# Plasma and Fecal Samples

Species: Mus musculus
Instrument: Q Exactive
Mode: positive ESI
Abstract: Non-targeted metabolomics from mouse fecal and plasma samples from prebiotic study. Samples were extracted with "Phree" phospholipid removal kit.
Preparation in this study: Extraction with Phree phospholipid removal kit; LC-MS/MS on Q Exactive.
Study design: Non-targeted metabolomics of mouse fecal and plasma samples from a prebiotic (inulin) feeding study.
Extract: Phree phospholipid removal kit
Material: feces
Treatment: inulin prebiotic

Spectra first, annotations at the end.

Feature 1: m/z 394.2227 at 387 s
large at m/z 97.1018 [C7H13+] / 125.0965 [C8H13O+] / 171.1018 [C9H15O3+] / 189.1124 [C9H17O4+] / 277.2165 [C18H29O2+ (C3H3NO4 lost)] / 394.2227 [precursor].
small at m/z 79.0549 [C6H7+] / 81.0706 [C6H9+] / 83.0862 [C6H11+] / 91.0548 / 93.0705 [C7H9+] / 95.0861 [C7H11+] / 99.0809 / 105.0704 / 107.0860 [C8H11+] / 109.1017 [C8H13+] / 111.0809 / 119.0859 / 121.1016 [C9H13+] / 135.0808 [C9H11O+] / 135.1169 / 143.1069 [C8H15O2+] / 147.1171 / 149.1328 / 151.1119 [C10H15O+] / 153.0913 [C9H13O2+] / 155.1069 / 161.1326 / 167.1071 / 173.1176 / 185.1176 / 241.1951 / 248.1281 / 259.2059 [C18H27O+ (C3H5NO5 lost)] / 295.2270 [C18H31O3+ (C3HNO3 lost)] / 376.2507.
Feature 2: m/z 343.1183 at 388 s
large at m/z 81.0706 [C6H9+] / 97.0654 [C6H9O+] / 109.1017 [C8H13+] / 125.0965 [C8H13O+] / 133.1015 [C10H13+] / 137.0599 [C8H9O2+] / 201.0548 [C12H9O3+ (C7H10O3 lost)] / 205.0653 [C15H9O+ (C4H10O5 lost)] / 233.0600 [C16H9O2+ (C3H10O4 lost)] / 237.0914 [C16H13O2+ (C3H6O4 lost)] / 250.0626 [C16H10O3+•] / 265.0862 [C17H13O3+ (C2H6O3 lost)] / 269.1904 / 289.1797 / 292.0732 [C18H12O4+•] / 293.0811 [C18H13O4+ (CH6O2 lost)] / 297.1124 [C18H17O4+ (CH2O2 lost)] / 307.0967 [C19H15O4+ (2 H2O lost)] / 310.0836 [C18H14O5+•] / 325.1075 [C19H17O5+ (H2O lost)].
small at m/z 93.0705 [C7H9+] / 95.0862 [C7H11+] / 99.0811 [C6H11O+] / 105.0705 [C8H9+] / 107.0860 [C8H11+] / 119.0860 [C9H11+] / 121.1015 [C9H13+] / 123.0809 [C8H11O+] / 151.1120 / 159.1171 [C12H15+ (C7H4O6 lost)] / 175.0757 [C11H11O2+ (C8H8O4 lost)] / 261.1850 / 264.0786 [C17H12O3+•] / 275.2004 / 278.0575 [C17H10O4+•] / 307.1909.
Feature 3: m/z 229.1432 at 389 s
large at m/z 91.0548 [C7H7+ (C5H14O4 lost)] / 109.1016 [C8H13+ (C4H8O4 lost)] / 133.1014 [C10H13+ (C2H8O4 lost)] / 151.1119 [C10H15O+ (C2H6O3 lost)] / 161.0962 [C11H13O+ (CH8O3 lost)] / 179.1068 [C11H15O2+ (CH6O2 lost)] / 215.1279 [C11H19O4+ (CH2 lost)].
small at m/z 79.0549 / 81.0705 [C6H9+ (C6H12O4 lost)] / 83.0498 / 83.0862 / 85.0654 / 86.0970 / 93.0704 [C7H9+ (C5H12O4 lost)] / 95.0497 / 95.0861 / 97.0653 / 105.0703 [C8H9+ (C4H12O4 lost)] / 107.0860 [C8H11+ (C4H10O4 lost)] / 113.0601 / 116.0710 / 117.0702 / 119.0858 [C9H11+ (C3H10O4 lost)] / 121.1015 / 123.1171 [C9H15+ (C3H6O4 lost)] / 137.0963 / 143.0857 [C11H11+ (CH10O4 lost)] / 147.1170 [C11H15+ (CH6O4 lost)] / 157.1014 / 165.1276 [C11H17O+ (CH2O2 + H2O lost)] / 169.1225 / 175.1119 / 193.1225 / 197.1174 [C11H17O3+ (CH4O lost)] / 211.1330 / 229.1432 [precursor].

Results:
1 (394.2227): Level 4: C21H31NO6 | [M+H]+.
2 (343.1183): The ion is C19H19O6+.
3 (229.1432): C12H21O4+; most likely C12H20O4 as [M+H]+. No structure assigned.
